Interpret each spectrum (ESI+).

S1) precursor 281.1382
55.9753;0.050 | 79.0547;0.094 C6H7+ | 81.0637;0.056 | 87.0447;0.062 C4H7O2+ | 91.0547;0.107 C7H7+
93.0708;0.074 C7H9+ | 99.0446;0.146 C5H7O2+ | 105.0703;0.568 C8H9+ | 107.0858;0.189 C8H11+ | 119.0860;0.085 C9H11+
121.0649;0.071 C8H9O+ | 133.0644;0.073 C9H9O+ | 133.1012;0.911 C10H13+ | 143.0703;0.338 C7H11O3+ | 143.0847;0.077
151.0756;0.072 C9H11O2+ | 161.0962;1.000 C11H13O+ | 163.1118;0.226 C11H15O+ | 173.0809;0.095 C8H13O4+ | 179.1070;0.082 C11H15O2+
189.0909;0.366 C12H13O2+ (C3H8O3 lost) | 207.1015;0.166 C12H15O3+ (C3H6O2 lost) | 263.1277;0.083 C15H19O4+ (H2O lost) | 281.1379;0.457 C15H21O5+ precursor
The ion is C15H21O5+. (p = 1.00).

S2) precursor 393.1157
307.1155;0.028 C14H20NaO6+ (C3H2O3 lost) | 331.1178;0.007 | 349.1262;0.176 C16H22NaO7+ (CO2 lost) | 393.1161;1.000 C17H22NaO9+ precursor
C17H22NaO9+; most likely C17H22O9 as [M+Na]+. No structure assigned. (p = 0.98).

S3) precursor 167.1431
64.0715;0.037 | 65.9205;0.036 | 67.0551;0.087 C5H7+ | 69.0706;0.070 C5H9+ (C6H10O lost) | 79.0550;0.055 C6H7+ (C5H12O lost)
81.0706;0.092 C6H9+ (C5H10O lost) | 83.0866;0.043 C6H11+ (C5H8O lost) | 84.9603;0.178 | 91.0545;0.038 | 93.0702;0.129 C7H9+ (C4H10O lost)
95.0861;0.081 C7H11+ (C4H8O lost) | 97.0653;0.050 C6H9O+ (C5H10 lost) | 107.0859;1.000 C8H11+ (C3H8O lost) | 109.1017;0.521 C8H13+ (C3H6O lost) | 111.0811;0.093 C7H11O+ (C4H8 lost)
121.1016;0.492 C9H13+ (C2H6O lost) | 123.1174;0.052 C9H15+ (C2H4O lost) | 125.0068;0.038 | 149.1325;0.278 C11H17+ (H2O lost) | 167.1432;0.088 C11H19O+ precursor
The ion is C11H19O+. (p = 1.00).

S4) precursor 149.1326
93.0704;0.490 C7H9+ (C4H8 lost) | 100.1316;0.339 | 107.0858;1.000 C8H11+ (C3H6 lost) | 107.9718;0.340 | 121.1013;0.596 C9H13+ (C2H4 lost)
The ion is C11H17+. (p = 1.00).

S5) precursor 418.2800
109.1013;0.456 C8H13+ | 119.0858;0.242 C9H11+ | 121.1013;0.073 C9H13+ | 131.1174;0.076 | 133.1017;0.080 C10H13+
135.1172;0.582 C10H15+ | 175.1480;0.308 C13H19+ | 193.1588;0.872 C13H21O+ | 211.1692;1.000 C13H23O2+ | 225.8735;0.073
314.9204;0.067 | 367.9588;0.081 | 373.2229;0.114 C19H33O7+ (C2H7N lost)
The ion is C21H40NO7+. (p = 0.94).

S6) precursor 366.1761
55.0187;0.044 C3H3O+ | 57.0343;0.053 C3H5O+ | 61.0292;0.031 | 69.0342;0.235 C4H5O+ | 71.0498;0.038
73.0293;0.038 | 81.0342;0.167 C5H5O+ | 85.0290;0.954 C4H5O2+ | 87.0083;0.364 C3H3O3+ | 97.0289;0.406 C5H5O2+
99.0447;0.172 C5H7O2+ | 105.0187;1.000 C3H5O4+ | 108.0445;0.038 | 109.0289;0.315 C6H5O2+ | 127.0392;0.871 C6H7O3+
141.0905;0.045 C8H13O2+ | 145.0496;0.346 C6H9O4+ | 151.0750;0.037 | 159.0289;0.181 C6H7O5+ | 209.1170;0.109 C12H17O3+
213.0391;0.038 | 231.0501;0.300 | 248.0774;0.037 | 249.0604;0.096 C9H13O8+ | 269.1390;0.040
295.1182;0.171 C15H19O6+ (H9NO3 lost) | 313.1285;0.071 C15H21O7+ (2 H2O + NH3 lost) | 366.1748;0.058 C15H28NO9+ precursor
C15H28NO9+; most likely C15H24O9 as [M+NH4]+. No structure assigned. (p = 1.00).
Ranked candidates for C15H24O9 [M+NH4]+: CCC=CCCOC1OC(COC(=O)CC(=O)O)C(O)C(O)C1O, p=43% | other, p=57%

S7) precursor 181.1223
93.0703;0.046 C7H9+ (C4H8O2 lost) | 107.0859;1.000 C8H11+ (C3H6O2 lost) | 121.1013;0.053 C9H13+ (C2H4O2 lost) | 135.1168;0.396 C10H15+ (CH2O2 lost) | 163.0390;0.033
163.1114;0.090 C11H15O+ (H2O lost)
The ion is C11H17O2+. Likely class: Benzofurans. (p = 1.00).

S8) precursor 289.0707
117.0336;0.023 C8H5O+ | 123.0443;0.029 C7H7O2+ | 135.0441;0.029 C8H7O2+ | 145.0283;0.044 C9H5O2+ | 153.0185;0.576 C7H5O4+
163.0392;0.527 C9H7O3+ | 171.0289;0.065 C7H7O5+ | 179.0340;0.068 C9H7O4+ | 187.0389;0.032 C11H7O3+ | 289.0708;1.000 C15H13O6+ precursor
Putatively Eriodictyol (C15H12O6, [M+H]+): c1cc(C2CC(=O)c3c(O)cc(O)cc3O2)cc(O)c1O Alternative with the same formula: O=C1c2cc(O)cc(O)c2OCC1c1ccc(O)c(O)c1. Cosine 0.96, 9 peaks.

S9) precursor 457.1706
71.0499;0.059 C4H7O+ | 73.0774;0.056 | 85.0291;0.050 C4H5O2+ | 93.0704;0.096 C7H9+ | 99.0444;0.165 C5H7O2+
105.0703;0.725 C8H9+ | 119.0858;0.086 C9H11+ | 133.0650;0.081 C9H9O+ | 133.1012;0.809 C10H13+ | 141.0182;0.081 C6H5O4+
143.0706;0.098 C7H11O3+ | 143.0854;0.071 C11H11+ | 145.1013;0.081 C11H13+ | 159.0803;0.062 C11H11O+ | 161.0960;1.000 C11H13O+
163.1115;0.106 C11H15O+ | 171.0806;0.053 C12H11O+ | 173.0810;0.111 C8H13O4+ | 179.1065;0.090 C11H15O2+ | 189.0908;0.417 C12H13O2+
207.1009;0.121 | 253.1437;0.182 C14H21O4+ | 263.1280;0.165 C15H19O4+ | 281.1382;0.372 C15H21O5+ | 301.1067;0.062
337.1269;0.071 | 365.1223;0.095 | 457.1687;0.118 C21H29O11+ precursor
The ion is C21H29O11+. (p = 0.96).

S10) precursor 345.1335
52.9246;0.040 | 73.0328;0.053 | 73.0365;0.077 | 74.1081;0.039 | 90.9440;0.040
121.0288;0.109 C7H5O2+ | 165.0690;0.050 | 181.0661;0.038 C13H9O+ | 183.0808;0.048 C13H11O+ | 184.2246;0.041
195.0815;0.049 C14H11O+ | 211.0762;0.099 C14H11O2+ | 221.0966;0.065 C16H13O+ | 223.0759;0.050 C15H11O2+ | 226.0633;0.127 C14H10O3+•
235.0749;0.043 | 239.0707;0.383 C15H11O3+ | 239.1068;0.193 C16H15O2+ | 267.0654;0.046 C16H11O4+ (C3H10O2 lost) | 267.1014;0.132 C17H15O3+ (C2H6O3 lost)
284.1039;0.043 | 285.1121;0.197 C17H17O4+ (C2H4O2 lost) | 299.0916;0.240 C17H15O5+ (C2H6O lost) | 299.1277;0.109 C18H19O4+ (CH2O2 lost) | 313.1075;0.735 C18H17O5+ (CH4O lost)
317.1371;0.057 | 327.1227;0.103 C19H19O5+ (H2O lost) | 345.1335;1.000 C19H21O6+ precursor
C19H21O6+; most likely C19H20O6 as [M+H]+. No structure assigned. (p = 0.94).

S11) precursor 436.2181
69.0343;0.156 C4H5O+ | 71.0499;0.123 C4H7O+ | 81.0342;0.102 C5H5O+ | 81.0705;0.163 C6H9+ | 85.0291;0.517 C4H5O2+
87.0083;0.208 C3H3O3+ | 93.0705;0.203 C7H9+ | 97.0289;0.343 C5H5O2+ | 99.0445;0.098 C5H7O2+ | 105.0186;0.465 C3H5O4+
107.0859;0.176 C8H11+ | 109.0288;0.167 C6H5O2+ | 109.0650;0.105 C7H9O+ | 109.1015;0.095 C8H13+ | 119.0858;0.140 C9H11+
127.0392;0.398 C6H7O3+ | 135.1169;0.343 C10H15+ | 145.0496;0.134 C6H9O4+ | 153.1275;1.000 C10H17O+ | 165.1272;0.076 C11H17O+
173.0961;0.086 C12H13O+ | 177.1275;0.079 C12H17O+ | 231.0501;0.131 C9H11O7+ | 243.1380;0.096 C16H19O2+ | 261.1489;0.095 C16H21O3+
365.1594;0.118 C19H25O7+ (H9NO3 lost) | 383.1708;0.187 C19H27O8+ (2 H2O + NH3 lost) | 401.1803;0.081
C19H34NO10+; most likely C19H30O10 as [M+NH4]+. No structure assigned. (p = 0.99).

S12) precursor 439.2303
72.0099;0.026 | 150.8889;0.026 | 203.0526;0.482 C6H12NaO6+ | 230.8034;0.032 | 259.1677;0.102 C15H24NaO2+
317.3240;0.028 | 439.2301;1.000 C21H36NaO8+ precursor
The ion is C21H36NaO8+. (p = 0.94).
Ranked candidates for C21H36O8 [M+Na]+: C=CC(C)(O)CC=CC1(C)CCC(C(C)(C)OC2OC(CO)C(O)C(O)C2O)O1, p=22% | Atractyloside G, C=C1C(O)C(O)CC2(C)CCC(C(C)(C)OC3OC(CO)C(O)C(O)C3O)CC12, p=6% | C=C1CC(O)C(O)C2(C)CCC(C(C)(C)OC3OC(CO)C(O)C(O)C3O)CC12, p=4% | other, p=68%

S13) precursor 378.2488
71.0499;0.042 C4H7O+ | 93.0705;0.053 C7H9+ | 135.1171;0.114 C10H15+ | 153.1276;1.000 C10H17O+ | 378.2496;0.115 C18H36NO7+ precursor
C18H36NO7+; most likely C18H32O7 as [M+NH4]+. No structure assigned. (p = 0.92).

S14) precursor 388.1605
55.0188;0.047 C3H3O+ | 57.0345;0.041 C3H5O+ | 69.0344;0.235 C4H5O+ | 71.0500;0.031 | 73.0293;0.055 C3H5O2+
81.0343;0.149 C5H5O+ | 85.0292;1.000 C4H5O2+ | 87.0084;0.335 C3H3O3+ | 97.0291;0.373 C5H5O2+ | 99.0447;0.156 C5H7O2+
105.0188;0.981 C3H5O4+ | 105.0704;0.072 C8H9+ | 108.0450;0.040 | 109.0290;0.309 C6H5O2+ | 127.0394;0.851 C6H7O3+
129.0185;0.034 | 145.0498;0.321 C6H9O4+ | 159.0292;0.167 C6H7O5+ | 189.0394;0.032 | 213.0395;0.036
213.0914;0.051 C14H13O2+ | 231.0503;0.379 C9H11O7+ | 249.0609;0.148 C9H13O8+ | 335.1126;0.057 C17H19O7+ (2 H2O + NH3 lost) | 388.1609;0.192 C17H26NO9+ precursor
C17H26NO9+; most likely C17H22O9 as [M+NH4]+. No structure assigned. (p = 0.99).
Ranked candidates for C17H22O9 [M+NH4]+: O=C(O)CC(=O)OCC1OC(OCCc2ccccc2)C(O)C(O)C1O (in silico), p=15% | other, p=85%

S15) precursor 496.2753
71.0498;0.053 C4H7O+ | 75.0448;0.129 C3H7O2+ | 81.0707;0.075 C6H9+ | 83.0497;0.035 | 85.0289;0.104 C4H5O2+
93.0704;0.053 C7H9+ | 107.0860;0.045 C8H11+ | 111.0445;0.038 | 127.0390;0.034 | 135.1171;0.157 C10H15+
153.1275;1.000 C10H17O+
C22H42NO11+; most likely C22H38O11 as [M+NH4]+. No structure assigned. (p = 0.97).

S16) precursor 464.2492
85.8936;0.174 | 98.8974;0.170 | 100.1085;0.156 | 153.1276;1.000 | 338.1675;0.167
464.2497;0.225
No annotation.

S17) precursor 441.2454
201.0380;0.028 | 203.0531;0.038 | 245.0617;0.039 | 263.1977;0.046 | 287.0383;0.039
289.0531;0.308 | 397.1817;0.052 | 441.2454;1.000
No annotation.

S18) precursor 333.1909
71.0499;0.056 C4H7O+ | 81.0705;0.101 C6H9+ | 93.0706;0.109 C7H9+ | 107.0860;0.076 C8H11+ | 135.1171;0.238 C10H15+
153.1276;1.000 C10H17O+
C16H29O7+; most likely C16H28O7 as [M+H]+. No structure assigned. (p = 0.86).

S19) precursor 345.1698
131.0488;0.099 C9H7O+ | 137.0597;0.267 C8H9O2+ | 151.0750;0.071 C9H11O2+ | 163.0753;0.442 C10H11O2+ | 177.0912;1.000 C11H13O2+
177.8145;0.054 | 195.1017;0.086 C11H15O3+ | 205.8607;0.049 | 207.1215;0.053 | 221.1176;0.121 C13H17O3+
244.7682;0.049 | 291.3123;0.053
The ion is C20H25O5+. (p = 1.00).

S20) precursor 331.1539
91.0550;0.074 C7H7+ | 119.0497;0.110 C8H7O+ | 129.0702;0.085 C10H9+ | 137.0598;0.460 C8H9O2+ | 145.0648;0.056 C10H9O+
149.0598;0.117 C9H9O2+ | 151.0755;1.000 C9H11O2+ | 157.0647;0.121 C11H9O+ | 161.0599;0.073 C10H9O2+ | 161.9461;0.052
163.0760;0.254 C10H11O2+ | 167.0862;0.061 C13H11+ | 189.0913;0.361 C12H13O2+ | 193.1010;0.063 C15H13+ | 195.0811;0.135 C14H11O+
207.1028;0.066 C12H15O3+ | 223.0755;0.114 | 225.0917;0.076 C15H13O2+ | 227.1064;0.325 C15H15O2+ | 253.1229;0.111 C17H17O2+ (C2H6O3 lost)
255.1017;0.291 C16H15O3+ (C3H8O2 lost) | 281.1180;0.073 C18H17O3+ (CH6O2 lost) | 285.1125;0.185 C17H17O4+ (C2H6O lost) | 287.1285;0.626 C17H19O4+ (C2H4O lost) | 313.1430;0.243
331.1546;0.163 C19H23O5+ precursor
The ion is C19H23O5+. (p = 1.00).

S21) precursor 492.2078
99.0446;0.251 C5H7O2+ | 105.0702;0.323 C8H9+ | 130.8723;0.064 | 133.1014;0.484 C10H13+ | 141.0184;0.073 C6H5O4+
143.0702;0.140 C7H11O3+ | 143.0854;0.051 C11H11+ | 151.0758;0.057 C9H11O2+ | 161.0959;0.722 C11H13O+ | 163.1118;0.139 C11H15O+
173.0809;0.168 C8H13O4+ | 179.1066;0.114 C11H15O2+ | 189.0911;0.367 C12H13O2+ | 207.1016;0.096 C12H15O3+ | 253.1429;0.220
263.1277;0.259 C15H19O4+ | 266.0187;0.057 | 281.1381;1.000 C15H21O5+ | 365.1227;0.101 | 439.1602;0.072 C21H27O10+ (2 H2O + NH3 lost)
457.1698;0.572
C21H34NO12+; most likely C21H30O12 as [M+NH4]+. No structure assigned. (p = 0.91).

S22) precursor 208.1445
55.0550;0.045 C4H7+ | 70.0616;0.011 | 81.0341;0.011 | 81.0703;0.016 C6H9+ | 82.0293;0.030 C4H4NO+
83.0861;0.098 C6H11+ | 84.0449;0.024 C4H6NO+ | 93.0702;0.033 C7H9+ | 96.0449;0.217 C5H6NO+ | 109.1015;0.026 C8H13+ (C3H5N3O lost)
110.0602;0.044 C6H8NO+ (C5H10N2 lost) | 121.1008;0.017 C9H13+ (C2H5N3O lost) | 123.1168;0.025 C9H15+ (C2H3N3O lost) | 124.0758;0.013 | 131.0856;0.017 C10H11+ (CH7N3O lost)
138.1276;0.022 C9H16N+ (C2H2N2O lost) | 139.0742;0.024 | 149.0962;0.112 C10H13O+ (CH5N3 lost) | 166.1226;0.359 C10H16NO+ (CH2N2 lost) | 180.1497;0.076 C10H18N3+ (CO lost)
191.1177;0.023 C11H15N2O+ (NH3 lost) | 208.1444;1.000 C11H18N3O+ precursor
Tentative composition C11H18N3O+. (p = 0.77).
